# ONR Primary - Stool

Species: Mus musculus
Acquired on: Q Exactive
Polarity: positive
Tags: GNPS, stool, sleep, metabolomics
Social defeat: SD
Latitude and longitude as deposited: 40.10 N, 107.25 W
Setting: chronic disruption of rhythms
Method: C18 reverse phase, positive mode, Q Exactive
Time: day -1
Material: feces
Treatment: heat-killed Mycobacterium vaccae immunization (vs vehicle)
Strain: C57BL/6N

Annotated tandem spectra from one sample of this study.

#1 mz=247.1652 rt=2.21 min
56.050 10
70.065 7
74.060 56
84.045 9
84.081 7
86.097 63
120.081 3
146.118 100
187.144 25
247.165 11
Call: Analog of Thr-Ile (CCC(C)C(NC(=O)C(N)C(C)O)C(=O)O); mass difference +14.0157, +CH2. 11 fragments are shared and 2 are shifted. Formula C11H22N2O4, [M+H]+. Most simply one more CH2 (methylated form or homolog), position undetermined. The formula is firmer than the structure.
Annotated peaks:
  56.050 = C3H6N+ loss of C8H17NO4
  70.065 = C4H8N+ loss of C7H15NO4
  74.060 = C3H8NO+ loss of C8H15NO3
  84.045 = C4H6NO+ loss of C7H17NO3
  84.081 = C5H10N+ loss of C6H13NO4
  86.097 = C5H12N+ loss of C6H11NO4
  120.081 = C8H10N+ loss of C3H13NO4
  146.118 = C7H16NO2+ loss of C4H7NO2
  187.144 = C9H19N2O2+ loss of C2H4O2
  247.165 = C11H23N2O4+ precursor

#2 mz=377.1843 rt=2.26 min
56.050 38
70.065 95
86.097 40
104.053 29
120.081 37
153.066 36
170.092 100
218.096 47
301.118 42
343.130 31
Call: Ion C15H29N4O5S+, likely [M+H]+ of C15H28N4O5S; structure open. Estimated probability 0.91.
Annotated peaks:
  56.050 = C3H6N+
  70.065 = C4H8N+
  86.097 = C5H12N+
  104.053 = C4H10NS+
  120.081 = C8H10N+
  153.066 = C7H9N2O2+
  170.092 = C7H12N3O2+
  218.096 = C8H16N3O2S+ loss of C7H13NO3

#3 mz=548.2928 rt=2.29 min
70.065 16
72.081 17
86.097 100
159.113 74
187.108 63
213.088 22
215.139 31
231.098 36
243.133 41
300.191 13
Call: Ion C23H42N5O10+, likely [M+H]+ of C23H41N5O10; structure open. Estimated probability 0.92.
Candidates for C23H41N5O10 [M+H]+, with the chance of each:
  14% CC(C)CC(NC(=O)C(NC(=O)C(N)CO)C(C)C)C(=O)NC(CCC(=O)O)C(=O)NC(C(=O)O)C(C)O (in silico)
  86% none of these
Annotated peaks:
  70.065 = C4H8N+
  72.081 = C4H10N+
  86.097 = C5H12N+
  159.113 = C7H15N2O2+
  187.108 = C8H15N2O3+
  213.088 = C9H13N2O4+
  215.139 = C10H19N2O3+
  231.098 = C9H15N2O5+
  243.133 = C11H19N2O4+
  300.191 = C14H26N3O4+

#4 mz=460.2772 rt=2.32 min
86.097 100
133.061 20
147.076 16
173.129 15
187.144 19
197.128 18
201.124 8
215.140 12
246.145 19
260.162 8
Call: Ion C20H38N5O7+, likely [M+H]+ of C20H37N5O7; structure open. Estimated probability 0.99.
Annotated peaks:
  86.097 = C5H12N+
  133.061 = C4H9N2O3+
  147.076 = C5H11N2O3+
  173.129 = C8H17N2O2+
  187.144 = C9H19N2O2+
  197.128 = C10H17N2O2+
  201.124 = C9H17N2O3+
  215.140 = C10H19N2O3+
  246.145 = C10H20N3O4+

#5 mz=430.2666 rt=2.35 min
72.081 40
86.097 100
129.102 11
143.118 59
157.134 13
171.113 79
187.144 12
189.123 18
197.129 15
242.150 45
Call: Ion C19H36N5O6+, likely [M+H]+ of C19H35N5O6; structure open. Estimated probability 0.95.
Annotated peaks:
  72.081 = C4H10N+
  86.097 = C5H12N+
  129.102 = C6H13N2O+
  143.118 = C7H15N2O+
  157.134 = C8H17N2O+
  171.113 = C8H15N2O2+
  187.144 = C9H19N2O2+
  189.123 = C8H17N2O3+
  197.129 = C10H17N2O2+
  242.150 = C11H20N3O3+ loss of C8H16N2O3

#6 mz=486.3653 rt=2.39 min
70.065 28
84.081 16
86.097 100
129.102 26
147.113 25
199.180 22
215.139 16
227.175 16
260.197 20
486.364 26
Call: Ion C24H48N5O5+, likely [M+H]+ of C24H47N5O5; structure open. Likely class: Polypeptides. Estimated probability 0.98.
Candidates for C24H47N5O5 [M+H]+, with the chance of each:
  8% CCC(C)C(N)C(=O)NC(C(=O)NC(C(=O)NC(CCCCN)C(=O)O)C(C)CC)C(C)CC (in silico)
  3% CCC(C)C(N)C(=O)NC(C(=O)NC(CC(C)C)C(=O)NC(CCCCN)C(=O)O)C(C)CC (in silico)
  89% none of these
Annotated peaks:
  70.065 = C4H8N+
  84.081 = C5H10N+
  86.097 = C5H12N+
  129.102 = C6H13N2O+
  147.113 = C6H15N2O2+
  199.180 = C11H23N2O+
  215.139 = C10H19N2O3+
  227.175 = C12H23N2O2+
  260.197 = C12H26N3O3+
  486.364 = C24H48N5O5+ precursor

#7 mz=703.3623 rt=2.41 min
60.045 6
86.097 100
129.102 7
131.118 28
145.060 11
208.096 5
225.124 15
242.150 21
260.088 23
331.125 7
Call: Ion C29H51N8O12+, likely [M+H]+ of C29H50N8O12; structure open. Estimated probability 0.90.
Annotated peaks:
  60.045 = C2H6NO+
  86.097 = C5H12N+
  129.102 = C6H13N2O+
  131.118 = C6H15N2O+
  145.060 = C5H9N2O3+
  208.096 = C11H14NO3+
  225.124 = C11H17N2O3+
  242.150 = C11H20N3O3+

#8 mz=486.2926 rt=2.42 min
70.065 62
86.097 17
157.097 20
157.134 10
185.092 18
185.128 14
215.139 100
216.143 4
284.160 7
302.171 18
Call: Ion C22H40N5O7+, likely [M+H]+ of C22H39N5O7; structure open. Estimated probability 1.00.
Candidates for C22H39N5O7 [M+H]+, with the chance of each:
  6% CC(C)CC(NC(=O)C(C)N)C(=O)NC(CO)C(=O)N1CCCC1C(=O)NC(C(=O)O)C(C)C (in silico)
  6% CC(C)CC(N)C(=O)NC(C)C(=O)NC(CO)C(=O)N1CCCC1C(=O)NC(C(=O)O)C(C)C (in silico)
  88% none of these
Annotated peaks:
  70.065 = C4H8N+
  86.097 = C5H12N+
  157.097 = C7H13N2O2+
  157.134 = C8H17N2O+
  185.092 = C8H13N2O3+
  185.128 = C9H17N2O2+
  215.139 = C10H19N2O3+
  284.160 = C13H22N3O4+
  302.171 = C13H24N3O5+ loss of C9H16N2O2

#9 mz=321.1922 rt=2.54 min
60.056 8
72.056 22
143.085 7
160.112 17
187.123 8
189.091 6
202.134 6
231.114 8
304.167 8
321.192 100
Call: Ion C16H25N4O3+, likely [M+H]+ of C16H24N4O3; structure open. Estimated probability 0.80.
Annotated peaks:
  143.085 = C11H11+ loss of C5H14N4O3
  160.112 = C11H14N+ loss of C5H11N3O3
  187.123 = C12H15N2+ loss of C4H10N2O3
  189.091 = C12H13O2+ loss of C4H12N4O
  202.134 = C12H16N3+ loss of C4H9NO3
  231.114 = C13H15N2O2+ loss of C3H10N2O
  304.167 = C16H22N3O3+ loss of NH3
  321.192 = C16H25N4O3+ precursor

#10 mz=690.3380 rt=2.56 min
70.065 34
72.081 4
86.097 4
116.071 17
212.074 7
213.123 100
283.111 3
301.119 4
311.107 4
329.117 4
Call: Ion formula C30H52N5O11S+; adduct and structure open. Estimated probability 0.91.
Annotated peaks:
  70.065 = C4H8N+
  72.081 = C4H10N+
  116.071 = C5H10NO2+
  212.074 = C10H14NO2S+
  213.123 = C10H17N2O3+
  301.119 = C16H17N2O4+

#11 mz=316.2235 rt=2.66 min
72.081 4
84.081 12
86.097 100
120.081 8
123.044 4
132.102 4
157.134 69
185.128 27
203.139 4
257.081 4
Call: Ion C15H30N3O4+, likely [M+H]+ of C15H29N3O4; structure open. Estimated probability 0.98.
Candidates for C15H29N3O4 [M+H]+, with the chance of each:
  8% Ala-Ile-Ile, CCC(C)C(NC(=O)C(NC(=O)C(C)N)C(C)CC)C(=O)O
  6% Ala-Ile-Leu, CCC(C)C(NC(=O)C(C)N)C(=O)NC(CC(C)C)C(=O)O
  5% Ala-Leu-Ile, CCC(C)C(NC(=O)C(CC(C)C)NC(=O)C(C)N)C(=O)O
  3% Ala-Leu-Leu, CC(C)CC(NC(=O)C(CC(C)C)NC(=O)C(C)N)C(=O)O
  78% none of these
Annotated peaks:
  72.081 = C4H10N+
  84.081 = C5H10N+
  86.097 = C5H12N+
  120.081 = C8H10N+ loss of C7H20N2O4
  157.134 = C8H17N2O+ loss of C7H13NO3
  185.128 = C9H17N2O2+ loss of C6H13NO2
  203.139 = C9H19N2O3+ loss of C6H11NO

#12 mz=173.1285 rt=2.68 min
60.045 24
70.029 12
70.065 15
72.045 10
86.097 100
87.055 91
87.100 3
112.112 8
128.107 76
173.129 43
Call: Ion formula C8H17N2O2+; adduct and structure open. Estimated probability 1.00.
Annotated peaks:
  60.045 = C2H6NO+ loss of C6H11NO
  70.029 = C3H4NO+ loss of C5H13NO
  70.065 = C4H8N+ loss of C4H9NO2
  72.045 = C3H6NO+ loss of C5H11NO
  86.097 = C5H12N+ loss of C3H5NO2
  87.055 = C3H7N2O+ loss of C5H10O
  112.112 = C7H14N+ loss of CH3NO2
  128.107 = C7H14NO+ loss of CH3NO
  173.129 = C8H17N2O2+ precursor

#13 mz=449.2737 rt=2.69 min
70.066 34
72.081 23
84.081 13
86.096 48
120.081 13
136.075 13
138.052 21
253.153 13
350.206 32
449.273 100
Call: Ion C21H38N4NaO5+, likely [M+Na]+ of C21H38N4O5; structure open. Estimated probability 0.93.
Annotated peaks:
  70.066 = C4H8N+
  72.081 = C4H10N+
  84.081 = C5H10N+
  86.096 = C5H12N+
  120.081 = C8H10N+
  136.075 = C8H10NO+
  138.052 = C5H9NNaO2+
  253.153 = C11H22N2NaO3+ loss of C10H16N2O2
  449.273 = C21H38N4NaO5+ precursor

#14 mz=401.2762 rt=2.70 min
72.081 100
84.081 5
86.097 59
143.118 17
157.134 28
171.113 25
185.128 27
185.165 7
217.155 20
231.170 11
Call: Ion C19H37N4O5+, likely [M+H]+ of C19H36N4O5; structure open. Estimated probability 0.98.
Candidates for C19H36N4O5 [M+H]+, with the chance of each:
  29% CCC(C)C(NC(=O)C(C)N)C(=O)NC(C(=O)NC(C(=O)O)C(C)C)C(C)C
  3% CC(C)CC(NC(=O)C(C)N)C(=O)NC(C(=O)NC(C(=O)O)C(C)C)C(C)C (in silico)
  68% none of these
Annotated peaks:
  72.081 = C4H10N+
  84.081 = C5H10N+
  86.097 = C5H12N+
  143.118 = C7H15N2O+
  157.134 = C8H17N2O+
  171.113 = C8H15N2O2+
  185.128 = C9H17N2O2+
  185.165 = C10H21N2O+
  217.155 = C10H21N2O3+ loss of C9H16N2O2
  231.170 = C11H23N2O3+ loss of C8H14N2O2

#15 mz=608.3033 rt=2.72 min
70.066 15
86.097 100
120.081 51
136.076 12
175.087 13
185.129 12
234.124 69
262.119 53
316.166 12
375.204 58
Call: Ion C27H42N7O9+, likely [M+H]+ of C27H41N7O9; structure open. Estimated probability 0.96.
Annotated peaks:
  70.066 = C4H8N+
  86.097 = C5H12N+
  120.081 = C8H10N+
  136.076 = C8H10NO+
  175.087 = C10H11N2O+
  185.129 = C9H17N2O2+
  234.124 = C12H16N3O2+
  262.119 = C13H16N3O3+
  316.166 = C17H22N3O3+
  375.204 = C19H27N4O4+

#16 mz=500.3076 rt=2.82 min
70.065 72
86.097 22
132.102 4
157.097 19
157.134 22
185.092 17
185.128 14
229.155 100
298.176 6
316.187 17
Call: Ion C23H42N5O7+, likely [M+H]+ of C23H41N5O7; structure open. Estimated probability 0.95.
Annotated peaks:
  70.065 = C4H8N+
  86.097 = C5H12N+
  132.102 = C6H14NO2+
  157.097 = C7H13N2O2+
  157.134 = C8H17N2O+
  185.092 = C8H13N2O3+
  185.128 = C9H17N2O2+
  229.155 = C11H21N2O3+
  298.176 = C14H24N3O4+
  316.187 = C14H26N3O5+ loss of C9H16N2O2

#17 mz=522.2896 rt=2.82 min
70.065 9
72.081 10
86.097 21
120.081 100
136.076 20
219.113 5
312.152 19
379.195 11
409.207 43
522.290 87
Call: Ion C23H41N5NaO7+, likely [M+Na]+ of C23H41N5O7; structure open. Another ion of the same compound would help confirm this. Estimated probability 0.92.
Annotated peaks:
  70.065 = C4H8N+
  72.081 = C4H10N+
  86.097 = C5H12N+
  120.081 = C8H10N+
  136.076 = C8H10NO+
  379.195 = C16H28N4NaO5+ loss of C7H13NO2
  522.290 = C23H41N5NaO7+ precursor

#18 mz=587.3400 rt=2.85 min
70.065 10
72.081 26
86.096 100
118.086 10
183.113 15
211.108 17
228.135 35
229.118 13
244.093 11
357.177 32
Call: Ion C26H47N6O9+, likely [M+H]+ of C26H46N6O9; structure open. Estimated probability 0.98.
Annotated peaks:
  70.065 = C4H8N+
  72.081 = C4H10N+
  86.096 = C5H12N+
  118.086 = C5H12NO2+
  183.113 = C9H15N2O2+
  211.108 = C10H15N2O3+
  228.135 = C10H18N3O3+
  229.118 = C10H17N2O4+
  244.093 = C9H14N3O5+
  357.177 = C15H25N4O6+

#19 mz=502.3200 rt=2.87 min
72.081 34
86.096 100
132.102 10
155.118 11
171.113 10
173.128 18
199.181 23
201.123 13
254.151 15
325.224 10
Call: Ion C23H44N5O7+, likely [M+H]+ of C23H43N5O7; structure open. Estimated probability 0.97.
Annotated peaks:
  72.081 = C4H10N+
  86.096 = C5H12N+
  132.102 = C6H14NO2+
  155.118 = C8H15N2O+
  171.113 = C8H15N2O2+
  173.128 = C8H17N2O2+
  199.181 = C11H23N2O+
  201.123 = C9H17N2O3+

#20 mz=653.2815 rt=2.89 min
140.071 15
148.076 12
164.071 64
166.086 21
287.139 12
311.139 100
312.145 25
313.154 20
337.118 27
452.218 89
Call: Level 4: C36H39F3N2O6 | [M+H]+.
Annotated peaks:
  140.071 = C7H10NO2+
  148.076 = C9H10NO+
  164.071 = C9H10NO2+
  166.086 = C9H12NO2+
  311.139 = C18H19N2O3+
  312.145 = C15H22NO6+

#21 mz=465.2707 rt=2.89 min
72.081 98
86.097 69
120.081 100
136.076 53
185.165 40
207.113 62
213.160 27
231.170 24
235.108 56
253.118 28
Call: Ion C23H37N4O6+, likely [M+H]+ of C23H36N4O6; structure open. Estimated probability 0.96.
Candidates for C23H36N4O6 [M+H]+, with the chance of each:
  13% CC(C)CC(NC(=O)C(N)C(C)C)C(=O)NC(Cc1ccccc1)C(=O)NC(CO)C(=O)O (in silico)
  5% CCC(C)C(NC(=O)C(N)C(C)C)C(=O)NC(Cc1ccccc1)C(=O)NC(CO)C(=O)O (in silico)
  82% none of these
Annotated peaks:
  72.081 = C4H10N+
  86.097 = C5H12N+
  120.081 = C8H10N+
  136.076 = C8H10NO+
  185.165 = C10H21N2O+
  207.113 = C11H15N2O2+
  213.160 = C11H21N2O2+
  231.170 = C11H23N2O3+
  235.108 = C12H15N2O3+
  253.118 = C12H17N2O4+

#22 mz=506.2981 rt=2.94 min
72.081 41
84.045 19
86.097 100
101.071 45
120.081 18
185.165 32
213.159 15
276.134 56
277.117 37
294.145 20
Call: Ion C25H40N5O6+, likely [M+H]+ of C25H39N5O6; structure open. Likely class: Polypeptides. Estimated probability 0.99.
Candidates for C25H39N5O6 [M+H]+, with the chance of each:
  20% CCC(C)C(N)C(=O)NC(C(=O)NC(CCC(N)=O)C(=O)NC(Cc1ccccc1)C(=O)O)C(C)C (in silico)
  80% none of these
Annotated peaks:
  72.081 = C4H10N+
  84.045 = C4H6NO+
  86.097 = C5H12N+
  101.071 = C4H9N2O+
  120.081 = C8H10N+
  185.165 = C10H21N2O+
  213.159 = C11H21N2O2+
  276.134 = C14H18N3O3+
  294.145 = C14H20N3O4+

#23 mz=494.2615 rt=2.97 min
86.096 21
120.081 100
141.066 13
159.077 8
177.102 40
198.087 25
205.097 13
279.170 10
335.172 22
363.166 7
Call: Ion C23H36N5O7+, likely [M+H]+ of C23H35N5O7; structure open. Likely class: Polypeptides. Estimated probability 0.98.
Annotated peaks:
  86.096 = C5H12N+
  120.081 = C8H10N+
  141.066 = C6H9N2O2+
  159.077 = C6H11N2O3+
  177.102 = C10H13N2O+
  198.087 = C8H12N3O3+
  205.097 = C11H13N2O2+
  279.170 = C15H23N2O3+
  335.172 = C16H23N4O4+ loss of C7H13NO3
  363.166 = C17H23N4O5+ loss of C6H13NO2

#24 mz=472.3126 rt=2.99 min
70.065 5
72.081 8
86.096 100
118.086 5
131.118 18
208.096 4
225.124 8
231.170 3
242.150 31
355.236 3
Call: Ion C22H42N5O6+, likely [M+H]+ of C22H41N5O6; structure open. Estimated probability 0.99.
Annotated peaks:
  70.065 = C4H8N+
  72.081 = C4H10N+
  86.096 = C5H12N+
  118.086 = C5H12NO2+
  131.118 = C6H15N2O+
  208.096 = C11H14NO3+
  225.124 = C11H17N2O3+
  242.150 = C11H20N3O3+

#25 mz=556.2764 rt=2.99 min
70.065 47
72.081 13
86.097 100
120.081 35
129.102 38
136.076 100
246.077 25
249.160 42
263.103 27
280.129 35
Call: Ion C28H38N5O7+, likely [M+H]+ of C28H37N5O7; structure open. Estimated probability 0.96.
Candidates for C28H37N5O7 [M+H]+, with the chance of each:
  12% CCC(C)C(N)C(=O)NC(Cc1ccc(O)cc1)C(=O)NC(CC(N)=O)C(=O)NC(Cc1ccccc1)C(=O)O (in silico)
  88% none of these
Annotated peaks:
  70.065 = C4H8N+
  72.081 = C4H10N+
  86.097 = C5H12N+
  120.081 = C8H10N+
  129.102 = C6H13N2O+
  136.076 = C8H10NO+
  249.160 = C14H21N2O2+
  263.103 = C13H15N2O4+
  280.129 = C13H18N3O4+

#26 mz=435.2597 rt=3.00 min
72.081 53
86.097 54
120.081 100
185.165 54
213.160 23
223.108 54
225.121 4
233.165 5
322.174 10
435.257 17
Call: Ion C22H35N4O5+, likely [M+H]+ of C22H34N4O5; structure open. Estimated probability 0.99.
Candidates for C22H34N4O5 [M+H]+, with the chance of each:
  12% CC(C)CC(NC(=O)C(N)C(C)C)C(=O)NC(Cc1ccccc1)C(=O)NCC(=O)O (in silico)
  3% CCC(C)C(NC(=O)C(N)C(C)C)C(=O)NC(Cc1ccccc1)C(=O)NCC(=O)O (in silico)
  85% none of these
Annotated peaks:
  72.081 = C4H10N+
  86.097 = C5H12N+
  120.081 = C8H10N+
  185.165 = C10H21N2O+
  213.160 = C11H21N2O2+
  223.108 = C11H15N2O3+
  233.165 = C14H21N2O+
  435.257 = C22H35N4O5+ precursor

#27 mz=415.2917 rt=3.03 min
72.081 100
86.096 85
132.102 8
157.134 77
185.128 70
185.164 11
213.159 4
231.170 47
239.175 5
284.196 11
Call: Ion C20H39N4O5+, likely [M+H]+ of C20H38N4O5; structure open. Estimated probability 1.00.
Candidates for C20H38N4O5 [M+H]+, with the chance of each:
  7% CCC(C)C(NC(=O)C(NC(=O)C(NC(=O)C(C)N)C(C)CC)C(C)C)C(=O)O (in silico)
  3% CCC(C)C(NC(=O)C(C)N)C(=O)NC(C(=O)NC(CC(C)C)C(=O)O)C(C)C (in silico)
  90% none of these
Annotated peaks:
  72.081 = C4H10N+
  86.096 = C5H12N+
  132.102 = C6H14NO2+
  157.134 = C8H17N2O+
  185.128 = C9H17N2O2+
  185.164 = C10H21N2O+
  213.159 = C11H21N2O2+
  231.170 = C11H23N2O3+ loss of C9H16N2O2
  239.175 = C13H23N2O2+ loss of C7H16N2O3
  284.196 = C14H26N3O3+ loss of C6H13NO2

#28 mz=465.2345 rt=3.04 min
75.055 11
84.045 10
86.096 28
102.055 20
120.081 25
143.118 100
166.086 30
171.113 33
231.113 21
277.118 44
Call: Ion C22H33N4O7+, likely [M+H]+ of C22H32N4O7; structure open. Likely class: Polypeptides. Estimated probability 1.00.
Candidates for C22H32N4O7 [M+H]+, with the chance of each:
  6% CCC(C)C(NC(=O)CN)C(=O)NC(CCC(=O)O)C(=O)NC(Cc1ccccc1)C(=O)O (in silico)
  4% CC(C)CC(NC(=O)CN)C(=O)NC(CCC(=O)O)C(=O)NC(Cc1ccccc1)C(=O)O (in silico)
  90% none of these
Annotated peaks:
  75.055 = C2H7N2O+
  84.045 = C4H6NO+
  86.096 = C5H12N+
  102.055 = C4H8NO2+
  120.081 = C8H10N+
  143.118 = C7H15N2O+
  166.086 = C9H12NO2+
  171.113 = C8H15N2O2+
  231.113 = C13H15N2O2+
  277.118 = C14H17N2O4+ loss of C8H16N2O3

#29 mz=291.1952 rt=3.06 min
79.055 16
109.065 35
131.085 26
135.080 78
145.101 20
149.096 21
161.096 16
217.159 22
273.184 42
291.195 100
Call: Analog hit: FA 18:2;O3 | [M+H-2H2O]+ | delta -2.0157 | -H2. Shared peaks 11, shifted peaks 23. That gives C18H27O3+. The link is tentative.
Annotated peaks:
  79.055 = C6H7+
  109.065 = C7H9O+ loss of C11H18O2
  131.085 = C10H11+ loss of C8H16O3
  135.080 = C9H11O+ loss of C9H16O2
  145.101 = C11H13+ loss of C7H14O3
  149.096 = C10H13O+ loss of C8H14O2
  161.096 = C11H13O+ loss of C7H14O2
  273.184 = C18H25O2+ loss of H2O
  291.195 = C18H27O3+ precursor

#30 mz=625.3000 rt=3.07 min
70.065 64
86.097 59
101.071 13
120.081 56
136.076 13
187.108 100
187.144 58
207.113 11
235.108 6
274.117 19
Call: Ion C31H41N6O8+, likely [M+H]+ of C31H40N6O8; structure open. Likely class: Polypeptides. Estimated probability 0.95.
Candidates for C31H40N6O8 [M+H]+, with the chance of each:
  21% CC(NC(=O)C1CCCN1C(=O)C(Cc1ccccc1)NC(=O)CNC(=O)C(CO)NC(=O)C(N)Cc1ccccc1)C(=O)O (in silico)
  79% none of these
Annotated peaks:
  70.065 = C4H8N+
  86.097 = C5H12N+
  101.071 = C4H9N2O+
  120.081 = C8H10N+
  136.076 = C8H10NO+
  187.108 = C8H15N2O3+
  187.144 = C9H19N2O2+
  207.113 = C11H15N2O2+
  235.108 = C12H15N2O3+

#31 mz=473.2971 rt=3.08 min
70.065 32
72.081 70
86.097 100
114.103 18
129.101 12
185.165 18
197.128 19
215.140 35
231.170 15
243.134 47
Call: Ion C22H41N4O7+, likely [M+H]+ of C22H40N4O7; structure open. Estimated probability 0.97.
Annotated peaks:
  70.065 = C4H8N+
  72.081 = C4H10N+
  86.097 = C5H12N+
  114.103 = C5H12N3+
  129.101 = C6H13N2O+
  185.165 = C10H21N2O+
  197.128 = C10H17N2O2+
  215.140 = C10H19N2O3+
  231.170 = C11H23N2O3+
  243.134 = C11H19N2O4+

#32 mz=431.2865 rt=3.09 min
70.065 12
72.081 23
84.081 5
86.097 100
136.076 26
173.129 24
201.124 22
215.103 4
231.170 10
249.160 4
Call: Ion C20H39N4O6+, likely [M+H]+ of C20H38N4O6; structure open. Estimated probability 0.96.
Annotated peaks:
  70.065 = C4H8N+
  72.081 = C4H10N+
  84.081 = C5H10N+
  86.097 = C5H12N+
  136.076 = C8H10NO+
  173.129 = C8H17N2O2+
  201.124 = C9H17N2O3+
  231.170 = C11H23N2O3+

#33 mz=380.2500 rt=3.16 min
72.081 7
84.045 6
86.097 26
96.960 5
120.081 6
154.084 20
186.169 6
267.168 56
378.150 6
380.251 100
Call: Ion C18H35N3NaO4+, likely [M+Na]+ of C18H35N3O4; structure open. Estimated probability 0.94.
Candidates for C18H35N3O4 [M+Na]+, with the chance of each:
  4% Leu-Ile-Ile, CCC(C)C(NC(=O)C(NC(=O)C(N)CC(C)C)C(C)CC)C(=O)O
  4% Leu-Leu-Ile, CCC(C)C(NC(=O)C(CC(C)C)NC(=O)C(N)CC(C)C)C(=O)O
  4% Leu-leu-leu, CC(C)CC(N)C(=O)NC(CC(C)C)C(=O)NC(CC(C)C)C(=O)O
  3% Ile-Leu-Ile, CCC(C)C(N)C(=O)NC(CC(C)C)C(=O)NC(C(=O)O)C(C)CC
  85% none of these
Annotated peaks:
  72.081 = C4H10N+
  84.045 = C4H6NO+
  86.097 = C5H12N+
  120.081 = C8H10N+
  154.084 = C6H13NNaO2+
  267.168 = C12H24N2NaO3+ loss of C6H11NO
  380.251 = C18H35N3NaO4+ precursor

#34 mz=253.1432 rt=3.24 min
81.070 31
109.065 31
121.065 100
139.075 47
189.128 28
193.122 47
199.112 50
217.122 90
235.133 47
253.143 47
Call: Ion formula C14H21O4+; adduct and structure open. Estimated probability 1.00.
Annotated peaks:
  81.070 = C6H9+ loss of C8H12O4
  109.065 = C7H9O+ loss of C7H12O3
  121.065 = C8H9O+ loss of C6H12O3
  139.075 = C8H11O2+ loss of C6H10O2
  189.128 = C13H17O+ loss of CH2O2 + H2O
  193.122 = C12H17O2+ loss of C2H4O2
  199.112 = C14H15O+ loss of 3 H2O
  217.122 = C14H17O2+ loss of 2 H2O
  235.133 = C14H19O3+ loss of H2O
  253.143 = C14H21O4+ precursor

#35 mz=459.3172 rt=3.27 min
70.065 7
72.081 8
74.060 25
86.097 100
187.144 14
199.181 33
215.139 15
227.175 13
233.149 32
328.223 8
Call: Ion C22H43N4O6+, likely [M+H]+ of C22H42N4O6; structure open. Estimated probability 0.99.
Annotated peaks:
  70.065 = C4H8N+
  72.081 = C4H10N+
  74.060 = C3H8NO+
  86.097 = C5H12N+
  187.144 = C9H19N2O2+
  199.181 = C11H23N2O+
  215.139 = C10H19N2O3+
  227.175 = C12H23N2O2+
  233.149 = C10H21N2O4+
  328.223 = C16H30N3O4+ loss of C6H13NO2

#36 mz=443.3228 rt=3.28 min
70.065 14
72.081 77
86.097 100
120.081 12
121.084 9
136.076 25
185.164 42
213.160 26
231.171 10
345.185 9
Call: Ion C22H43N4O5+, likely [M+H]+ of C22H42N4O5; structure open. Likely class: Polypeptides. Estimated probability 0.95.
Annotated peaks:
  70.065 = C4H8N+
  72.081 = C4H10N+
  86.097 = C5H12N+
  120.081 = C8H10N+
  136.076 = C8H10NO+
  185.164 = C10H21N2O+
  213.160 = C11H21N2O2+
  231.171 = C11H23N2O3+

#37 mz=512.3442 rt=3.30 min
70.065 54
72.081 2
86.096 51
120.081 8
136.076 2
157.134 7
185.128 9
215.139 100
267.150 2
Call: Ion formula C25H46N5O6+; adduct and structure open. Estimated probability 0.99.
Annotated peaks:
  70.065 = C4H8N+
  86.096 = C5H12N+
  120.081 = C8H10N+
  157.134 = C8H17N2O+
  185.128 = C9H17N2O2+
  215.139 = C10H19N2O3+

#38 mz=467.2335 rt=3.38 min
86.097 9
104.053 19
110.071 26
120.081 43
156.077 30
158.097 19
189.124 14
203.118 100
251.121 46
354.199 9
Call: Ion C22H35N4O5S+, likely [M+H]+ of C22H34N4O5S; structure open. Likely class: Polypeptides. Estimated probability 0.97.
Candidates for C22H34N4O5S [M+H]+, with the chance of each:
  7% CCC(C)C(NC(=O)CNC(=O)C(CCSC)NC(=O)C(N)Cc1ccccc1)C(=O)O (in silico)
  5% CSCCC(NC(=O)C(N)Cc1ccccc1)C(=O)NCC(=O)NC(CC(C)C)C(=O)O (in silico)
  88% none of these
Annotated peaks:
  86.097 = C5H12N+
  104.053 = C4H10NS+
  110.071 = C5H8N3+
  120.081 = C8H10N+
  156.077 = C6H10N3O2+
  158.097 = C11H12N+
  189.124 = C8H17N2O3+
  203.118 = C12H15N2O+
  251.121 = C13H19N2OS+
  354.199 = C21H28N3S+ loss of CH7NO5
